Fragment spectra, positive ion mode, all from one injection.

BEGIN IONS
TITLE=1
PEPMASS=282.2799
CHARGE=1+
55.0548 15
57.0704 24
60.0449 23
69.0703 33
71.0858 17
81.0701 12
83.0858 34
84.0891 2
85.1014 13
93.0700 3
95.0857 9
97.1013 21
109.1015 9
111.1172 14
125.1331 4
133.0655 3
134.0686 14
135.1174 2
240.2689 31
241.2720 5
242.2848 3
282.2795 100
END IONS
The ion is C18H36NO+. Confidence 1.00. Elutes at 5.0 min.
Peak formulas, by exact mass: 55.0548: C4H7+; 57.0704: C4H9+; 60.0449: C2H6NO+; 69.0703: C5H9+; 71.0858: C5H11+; 81.0701: C6H9+; 83.0858: C6H11+; 85.1014: C6H13+; 93.0700: C7H9+; 95.0857: C7H11+; 97.1013: C7H13+; 109.1015: C8H13+; 111.1172: C8H15+; 125.1331: C9H17+; 135.1174: C10H15+; 240.2689: C16H34N+ (loss of C2H2O); 282.2795: precursor

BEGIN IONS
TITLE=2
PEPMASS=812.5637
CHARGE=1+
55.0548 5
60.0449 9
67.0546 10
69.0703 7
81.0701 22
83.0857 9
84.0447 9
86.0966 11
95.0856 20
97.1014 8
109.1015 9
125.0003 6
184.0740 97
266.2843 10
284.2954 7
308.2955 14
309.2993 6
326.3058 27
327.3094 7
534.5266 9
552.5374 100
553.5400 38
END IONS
C41H83NO12P+; most likely C41H82NO12P as [M+H]+. No structure assigned. Likely class: Sphingolipids. Confidence 0.96. Elutes at 5.1 min.
Peak formulas, by exact mass: 55.0548: C4H7+; 60.0449: C2H6NO+; 67.0546: C5H7+; 69.0703: C5H9+; 81.0701: C6H9+; 83.0857: C6H11+; 84.0447: C4H6NO+; 86.0966: C5H12N+; 95.0856: C7H11+; 97.1014: C7H13+; 109.1015: C8H13+; 125.0003: C2H6O4P+; 184.0740: C5H15NO4P+; 266.2843: C18H36N+; 284.2954: C18H38NO+; 308.2955: C20H38NO+; 326.3058: C20H40NO2+; 534.5266: C35H68NO2+; 552.5374: C35H70NO3+

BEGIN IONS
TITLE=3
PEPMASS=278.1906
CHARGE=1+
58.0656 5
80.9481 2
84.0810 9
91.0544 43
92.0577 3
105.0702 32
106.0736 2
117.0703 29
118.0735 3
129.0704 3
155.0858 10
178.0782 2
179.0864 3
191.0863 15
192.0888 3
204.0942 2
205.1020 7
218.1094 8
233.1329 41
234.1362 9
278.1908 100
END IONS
Putatively Amitriptyline (C20H23N, [M+H]+): CN(C)CCC=C1c2ccccc2CCc2ccccc21. (Dibenzocycloheptenes). Elutes at 4.5 min.
Peak formulas, by exact mass: 58.0656: C3H8N+ dimethyliminium; 84.0810: C5H10N+; 91.0544: C7H7+ benzyl/tropylium; 105.0702: C8H9+; 117.0703: C9H9+; 129.0704: C10H9+; 155.0858: C12H11+; 179.0864: C14H11+ (loss of C6H13N); 191.0863: C15H11+ (loss of C5H13N); 205.1020: C16H13+ (piece *C=C1c2ccccc2CCc2ccccc21); 218.1094: C17H14+•; 233.1329: C18H17+ (loss of C2H7N); 278.1908: precursor

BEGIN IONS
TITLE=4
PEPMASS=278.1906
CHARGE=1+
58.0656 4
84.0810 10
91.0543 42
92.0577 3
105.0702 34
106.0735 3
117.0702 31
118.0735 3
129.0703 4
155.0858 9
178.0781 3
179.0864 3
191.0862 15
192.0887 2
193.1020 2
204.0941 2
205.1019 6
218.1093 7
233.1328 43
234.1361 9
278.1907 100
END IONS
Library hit: Amitriptyline; C20H23N; [M+H]+; CN(C)CCC=C1c2ccccc2CCc2ccccc21. Isomers are not excluded. Belongs to Dibenzocycloheptenes. Elutes at 4.2 min.
Peak formulas, by exact mass: 58.0656: C3H8N+ dimethyliminium; 84.0810: C5H10N+; 91.0543: C7H7+ benzyl/tropylium; 105.0702: C8H9+; 117.0702: C9H9+; 129.0703: C10H9+; 155.0858: C12H11+; 179.0864: C14H11+ (loss of C6H13N); 191.0862: C15H11+ (loss of C5H13N); 193.1020: C15H13+ (loss of C5H11N); 205.1019: C16H13+ (piece *C=C1c2ccccc2CCc2ccccc21); 218.1093: C17H14+•; 233.1328: C18H17+ (loss of C2H7N); 278.1907: precursor

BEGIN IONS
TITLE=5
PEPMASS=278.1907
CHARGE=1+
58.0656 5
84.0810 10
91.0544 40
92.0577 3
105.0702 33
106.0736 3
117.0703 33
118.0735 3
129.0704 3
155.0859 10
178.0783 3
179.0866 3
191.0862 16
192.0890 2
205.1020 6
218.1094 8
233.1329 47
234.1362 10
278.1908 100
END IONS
Level 2: Amitriptyline | C20H23N | [M+H]+ | CN(C)CCC=C1c2ccccc2CCc2ccccc21. Belongs to Benzenoids > Dibenzocycloheptenes. Elutes at 4.9 min.
Peak formulas, by exact mass: 58.0656: C3H8N+ dimethyliminium; 84.0810: C5H10N+; 91.0544: C7H7+ benzyl/tropylium; 105.0702: C8H9+; 117.0703: C9H9+; 129.0704: C10H9+; 155.0859: C12H11+; 179.0866: C14H11+ (loss of C6H13N); 191.0862: C15H11+ (loss of C5H13N); 205.1020: C16H13+ (piece *C=C1c2ccccc2CCc2ccccc21); 218.1094: C17H14+•; 233.1329: C18H17+ (loss of C2H7N); 278.1908: precursor

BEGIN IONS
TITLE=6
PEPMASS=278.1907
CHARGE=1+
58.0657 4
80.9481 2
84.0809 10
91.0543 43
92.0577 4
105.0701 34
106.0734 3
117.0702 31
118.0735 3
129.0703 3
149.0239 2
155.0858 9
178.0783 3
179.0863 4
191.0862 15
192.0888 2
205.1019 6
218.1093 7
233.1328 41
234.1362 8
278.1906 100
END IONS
The ion is C20H24N+. Likely class: Dibenzocycloheptenes. Confidence 1.00. Elutes at 4.7 min.
Peak formulas, by exact mass: 58.0657: C3H8N+; 84.0809: C5H10N+; 91.0543: C7H7+; 105.0701: C8H9+; 117.0702: C9H9+; 129.0703: C10H9+; 155.0858: C12H11+; 179.0863: C14H11+ (loss of C6H13N); 191.0862: C15H11+ (loss of C5H13N); 205.1019: C16H13+ (loss of C4H11N); 218.1093: C17H14+•; 233.1328: C18H17+ (loss of C2H7N); 278.1906: precursor

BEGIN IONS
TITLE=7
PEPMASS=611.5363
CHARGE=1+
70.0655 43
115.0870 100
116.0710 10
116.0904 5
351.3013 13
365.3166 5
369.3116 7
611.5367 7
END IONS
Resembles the [M+H]+ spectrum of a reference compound (CCCCCCCCCCCCCCC(=O)OC(CCCCCCC)CCCCCCC(=O)NC(CCCN)C(=O)O, m/z 597.5201); the precursor differs by +CH2. (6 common, 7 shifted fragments) Ion C36H71N2O5+, neutral C36H70N2O5. Probably one more CH2 (methylated form or homolog); the site is not known. Treat the relationship as a lead only. Elutes at 5.2 min.
Peak formulas, by exact mass: 70.0655: C4H8N+; 115.0870: C5H11N2O+; 116.0710: C5H10NO2+; 351.3013: C21H39N2O2+; 365.3166: C22H41N2O2+; 369.3116: C21H41N2O3+; 611.5367: precursor

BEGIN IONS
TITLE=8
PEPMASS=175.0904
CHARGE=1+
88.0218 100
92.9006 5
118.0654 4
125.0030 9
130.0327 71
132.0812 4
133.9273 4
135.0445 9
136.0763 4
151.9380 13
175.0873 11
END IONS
No confident match or formula. Elutes at 4.2 min.

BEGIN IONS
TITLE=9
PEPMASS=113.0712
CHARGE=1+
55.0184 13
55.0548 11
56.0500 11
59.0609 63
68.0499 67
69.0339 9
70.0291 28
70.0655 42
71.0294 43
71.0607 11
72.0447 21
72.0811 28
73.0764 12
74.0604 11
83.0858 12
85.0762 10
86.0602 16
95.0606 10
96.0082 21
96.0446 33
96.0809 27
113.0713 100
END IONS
The ion is C5H9N2O+. Confidence 0.98. Elutes at 5.2 min.
Peak formulas, by exact mass: 55.0184: C3H3O+ (loss of C2H6N2); 55.0548: C4H7+ (loss of CH2N2O); 56.0500: C3H6N+ (loss of C2H3NO); 59.0609: C2H7N2+ (loss of C3H2O); 68.0499: C4H6N+ (loss of CH3NO); 69.0339: C4H5O+ (loss of CH4N2); 70.0291: C3H4NO+ (loss of C2H5N); 70.0655: C4H8N+ (loss of HNCO); 71.0607: C3H7N2+ (loss of C2H2O); 72.0447: C3H6NO+ (loss of C2H3N); 74.0604: C3H8NO+ (loss of C2HN); 85.0762: C4H9N2+ (loss of CO); 86.0602: C4H8NO+ (loss of HCN); 95.0606: C5H7N2+ (loss of H2O); 96.0446: C5H6NO+ (loss of NH3); 113.0713: precursor

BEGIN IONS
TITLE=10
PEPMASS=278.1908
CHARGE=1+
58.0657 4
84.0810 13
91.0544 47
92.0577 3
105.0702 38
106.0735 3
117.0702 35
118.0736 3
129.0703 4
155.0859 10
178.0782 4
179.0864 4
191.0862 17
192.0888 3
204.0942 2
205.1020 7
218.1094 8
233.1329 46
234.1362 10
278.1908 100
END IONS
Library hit: Amitriptyline; C20H23N; [M+H]+; CN(C)CCC=C1c2ccccc2CCc2ccccc21. (Benzenoids > Dibenzocycloheptenes). Elutes at 4.0 min.
Peak formulas, by exact mass: 58.0657: C3H8N+ dimethyliminium; 84.0810: C5H10N+; 91.0544: C7H7+ benzyl/tropylium; 105.0702: C8H9+; 117.0702: C9H9+; 129.0703: C10H9+; 155.0859: C12H11+; 179.0864: C14H11+ (loss of C6H13N); 191.0862: C15H11+ (loss of C5H13N); 205.1020: C16H13+ (piece *C=C1c2ccccc2CCc2ccccc21); 218.1094: C17H14+•; 233.1329: C18H17+ (loss of C2H7N); 278.1908: precursor

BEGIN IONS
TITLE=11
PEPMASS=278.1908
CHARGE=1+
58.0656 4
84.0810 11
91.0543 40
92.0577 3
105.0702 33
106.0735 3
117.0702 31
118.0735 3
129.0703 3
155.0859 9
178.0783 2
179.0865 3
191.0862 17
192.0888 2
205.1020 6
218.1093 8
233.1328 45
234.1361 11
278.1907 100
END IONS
Neutral formula C20H23N ([M+H]+); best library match Amitriptyline, SMILES CN(C)CCC=C1c2ccccc2CCc2ccccc21. Class: Dibenzocycloheptenes. Elutes at 4.4 min.
Peak formulas, by exact mass: 58.0656: C3H8N+ dimethyliminium; 84.0810: C5H10N+; 91.0543: C7H7+ benzyl/tropylium; 105.0702: C8H9+; 117.0702: C9H9+; 129.0703: C10H9+; 155.0859: C12H11+; 179.0865: C14H11+ (loss of C6H13N); 191.0862: C15H11+ (loss of C5H13N); 205.1020: C16H13+ (piece *C=C1c2ccccc2CCc2ccccc21); 218.1093: C17H14+•; 233.1328: C18H17+ (loss of C2H7N); 278.1907: precursor

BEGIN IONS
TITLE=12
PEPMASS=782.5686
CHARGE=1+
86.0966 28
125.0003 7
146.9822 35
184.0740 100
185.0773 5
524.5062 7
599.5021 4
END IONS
The ion is C42H82NNaO8P+. Likely class: Glycerophospholipids. Confidence 0.95. Elutes at 5.1 min.
Peak formulas, by exact mass: 86.0966: C5H12N+; 146.9822: C2H5NaO4P+; 524.5062: C33H66NO3+

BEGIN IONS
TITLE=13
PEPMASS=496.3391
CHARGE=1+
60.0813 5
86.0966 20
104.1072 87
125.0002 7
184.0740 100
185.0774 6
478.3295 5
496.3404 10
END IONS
lysophosphatidylcholine; LPC 16:0; C24H50NO7P; [M+H]+. The spectrum gives chain length, not branching or attachment site. Elutes at 5.1 min.
Peak formulas, by exact mass: 60.0813: C3H10N+; 86.0966: C5H12N+; 104.1072: C5H14NO+; 125.0002: C2H6O4P+; 184.0740: C5H15NO4P+; 478.3295: C24H49NO6P+ (loss of H2O); 496.3404: precursor

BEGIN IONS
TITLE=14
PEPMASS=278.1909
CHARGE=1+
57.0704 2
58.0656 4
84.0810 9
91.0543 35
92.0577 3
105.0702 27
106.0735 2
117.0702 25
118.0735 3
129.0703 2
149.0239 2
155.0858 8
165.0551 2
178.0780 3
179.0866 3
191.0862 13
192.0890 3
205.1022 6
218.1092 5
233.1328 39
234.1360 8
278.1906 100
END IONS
Amitriptyline, C20H23N, [M+H]+, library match (level 2). SMILES c12ccccc1C(=CCCN(C)C)c1ccccc1CC2 Regioisomers cannot be ruled out by MS2. Compound class: Dibenzocycloheptenes. Elutes at 5.1 min.
Peak formulas, by exact mass: 58.0656: C3H8N+ dimethyliminium; 84.0810: C5H10N+; 91.0543: C7H7+ benzyl/tropylium; 105.0702: C8H9+; 117.0702: C9H9+; 129.0703: C10H9+; 155.0858: C12H11+; 179.0866: C14H11+ (loss of C6H13N); 191.0862: C15H11+ (loss of C5H13N); 205.1022: C16H13+ (piece *C=C1c2ccccc2CCc2ccccc21); 218.1092: C17H14+•; 233.1328: C18H17+ (loss of C2H7N); 278.1906: precursor

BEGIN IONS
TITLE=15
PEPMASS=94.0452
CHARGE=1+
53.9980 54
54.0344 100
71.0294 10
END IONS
Unassigned. Elutes at 5.1 min.

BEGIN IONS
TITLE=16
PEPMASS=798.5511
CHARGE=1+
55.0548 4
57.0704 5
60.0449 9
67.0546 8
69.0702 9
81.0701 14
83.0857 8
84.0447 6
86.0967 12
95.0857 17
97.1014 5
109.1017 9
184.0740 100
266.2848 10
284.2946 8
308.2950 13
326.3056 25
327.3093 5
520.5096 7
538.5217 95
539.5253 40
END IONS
C40H81NO12P+; most likely C40H80NO12P as [M+H]+. No structure assigned. Likely class: Sphingolipids. Confidence 0.97. Elutes at 5.1 min.
Peak formulas, by exact mass: 55.0548: C4H7+; 57.0704: C4H9+; 60.0449: C2H6NO+; 67.0546: C5H7+; 69.0702: C5H9+; 81.0701: C6H9+; 83.0857: C6H11+; 84.0447: C4H6NO+; 86.0967: C5H12N+; 95.0857: C7H11+; 97.1014: C7H13+; 109.1017: C8H13+; 184.0740: C5H15NO4P+; 266.2848: C18H36N+; 284.2946: C18H38NO+; 308.2950: C20H38NO+; 326.3056: C20H40NO2+; 520.5096: C34H66NO2+; 538.5217: C34H68NO3+

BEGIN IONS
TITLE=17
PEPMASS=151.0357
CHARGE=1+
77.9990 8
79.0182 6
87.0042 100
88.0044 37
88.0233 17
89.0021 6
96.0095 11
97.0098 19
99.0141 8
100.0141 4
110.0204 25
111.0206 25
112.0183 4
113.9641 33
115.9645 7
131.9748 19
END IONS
Not annotated. Elutes at 4.1 min.

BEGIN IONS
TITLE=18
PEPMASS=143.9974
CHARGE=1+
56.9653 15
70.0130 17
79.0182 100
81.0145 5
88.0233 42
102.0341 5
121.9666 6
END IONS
Unassigned. Elutes at 3.9 min.

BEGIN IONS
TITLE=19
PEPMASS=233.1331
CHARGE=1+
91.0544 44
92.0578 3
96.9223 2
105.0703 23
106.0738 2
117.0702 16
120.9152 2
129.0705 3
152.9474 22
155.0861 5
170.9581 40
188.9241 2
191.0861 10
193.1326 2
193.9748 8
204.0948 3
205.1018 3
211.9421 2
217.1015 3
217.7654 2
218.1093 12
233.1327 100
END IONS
The ion is C18H17+. Confidence 0.99. Elutes at 4.0 min.
Peak formulas, by exact mass: 91.0544: C7H7+; 105.0703: C8H9+; 117.0702: C9H9+; 129.0705: C10H9+; 155.0861: C12H11+ (loss of C6H6); 191.0861: C15H11+ (loss of C3H6); 205.1018: C16H13+ (loss of C2H4); 217.1015: C17H13+ (loss of CH4); 218.1093: C17H14+•; 233.1327: precursor

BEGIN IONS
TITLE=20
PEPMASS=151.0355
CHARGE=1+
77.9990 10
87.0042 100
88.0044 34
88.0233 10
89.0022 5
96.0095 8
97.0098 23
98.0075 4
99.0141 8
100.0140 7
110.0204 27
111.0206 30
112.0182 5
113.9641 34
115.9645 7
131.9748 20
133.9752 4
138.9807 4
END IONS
Unknown. Elutes at 4.5 min.

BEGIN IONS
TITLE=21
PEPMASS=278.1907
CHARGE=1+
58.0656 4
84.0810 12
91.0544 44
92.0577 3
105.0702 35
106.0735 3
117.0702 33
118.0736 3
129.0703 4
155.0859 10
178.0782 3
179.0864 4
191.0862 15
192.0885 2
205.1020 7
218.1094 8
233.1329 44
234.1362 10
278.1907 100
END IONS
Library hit: Amitriptyline; C20H23N; [M+H]+; c1cccc2c1CCc1ccccc1C2=CCCN(C)C. Compound class: Dibenzocycloheptenes. Elutes at 3.8 min.
Peak formulas, by exact mass: 58.0656: C3H8N+ dimethyliminium; 84.0810: C5H10N+; 91.0544: C7H7+ benzyl/tropylium; 105.0702: C8H9+; 117.0702: C9H9+; 129.0703: C10H9+; 155.0859: C12H11+; 179.0864: C14H11+ (loss of C6H13N); 191.0862: C15H11+ (loss of C5H13N); 205.1020: C16H13+ (piece *C=C1c2ccccc2CCc2ccccc21); 218.1094: C17H14+•; 233.1329: C18H17+ (loss of C2H7N); 278.1907: precursor

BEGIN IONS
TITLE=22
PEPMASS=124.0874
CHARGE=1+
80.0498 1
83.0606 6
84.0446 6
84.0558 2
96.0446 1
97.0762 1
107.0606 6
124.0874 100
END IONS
The ion is C6H10N3+. Likely class: Diazines. Confidence 1.00. Elutes at 5.1 min.
Peak formulas, by exact mass: 80.0498: C5H6N+ (loss of CH4N2); 83.0606: C4H7N2+ (loss of C2H3N); 84.0558: C3H6N3+ (loss of C3H4); 97.0762: C5H9N2+ (loss of HCN); 107.0606: C6H7N2+ (loss of NH3); 124.0874: precursor

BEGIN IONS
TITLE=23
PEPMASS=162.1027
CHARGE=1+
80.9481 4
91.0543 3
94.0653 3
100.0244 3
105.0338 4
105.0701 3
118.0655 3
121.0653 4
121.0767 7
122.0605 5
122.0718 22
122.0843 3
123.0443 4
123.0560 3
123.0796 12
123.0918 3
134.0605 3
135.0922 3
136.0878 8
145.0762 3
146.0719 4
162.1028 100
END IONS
The ion is C9H12N3+. Confidence 0.94. Elutes at 5.1 min.
Peak formulas, by exact mass: 91.0543: C7H7+ (loss of C2H5N3); 94.0653: C6H8N+ (loss of C3H4N2); 105.0701: C8H9+ (loss of CH3N3); 118.0655: C8H8N+ (loss of CH4N2); 121.0767: C7H9N2+ (loss of C2H3N); 122.0718: C6H8N3+ (loss of C3H4); 122.0843: C7H10N2+•; 123.0796: C6H9N3+•; 123.0918: C7H11N2+ (loss of C2HN); 135.0922: C8H11N2+ (loss of HCN); 136.0878: C7H10N3+ (loss of C2H2); 145.0762: C9H9N2+ (loss of NH3); 146.0719: C8H8N3+ (loss of CH4); 162.1028: precursor

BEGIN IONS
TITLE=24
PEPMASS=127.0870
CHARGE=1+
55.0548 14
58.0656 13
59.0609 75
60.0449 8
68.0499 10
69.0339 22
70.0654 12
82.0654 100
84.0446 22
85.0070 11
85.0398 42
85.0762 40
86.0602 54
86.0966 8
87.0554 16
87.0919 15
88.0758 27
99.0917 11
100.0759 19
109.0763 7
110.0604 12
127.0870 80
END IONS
The ion is C6H11N2O+. Confidence 0.99. Elutes at 5.2 min.
Peak formulas, by exact mass: 55.0548: C4H7+ (loss of C2H4N2O); 58.0656: C3H8N+ (loss of C3H3NO); 59.0609: C2H7N2+ (loss of C4H4O); 60.0449: C2H6NO+ (loss of C4H5N); 68.0499: C4H6N+ (loss of C2H5NO); 69.0339: C4H5O+ (loss of C2H6N2); 70.0654: C4H8N+ (loss of C2H3NO); 82.0654: C5H8N+ (loss of CH3NO); 84.0446: C4H6NO+ (loss of C2H5N); 85.0398: C3H5N2O+ (loss of C3H6); 85.0762: C4H9N2+ (loss of C2H2O); 86.0602: C4H8NO+ (loss of C2H3N); 87.0554: C3H7N2O+ (loss of C3H4); 88.0758: C4H10NO+ (loss of C2HN); 99.0917: C5H11N2+ (loss of CO); 100.0759: C5H10NO+ (loss of HCN); 109.0763: C6H9N2+ (loss of H2O); 110.0604: C6H8NO+ (loss of NH3); 127.0870: precursor

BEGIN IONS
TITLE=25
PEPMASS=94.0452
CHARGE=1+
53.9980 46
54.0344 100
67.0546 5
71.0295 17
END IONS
Unassigned. Elutes at 4.9 min.

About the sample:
Acquired on: Q-Exactive
Run type: blank
Project: assorted dataset
Tags: hypoxia atherosclerosis sleep apnea
Repository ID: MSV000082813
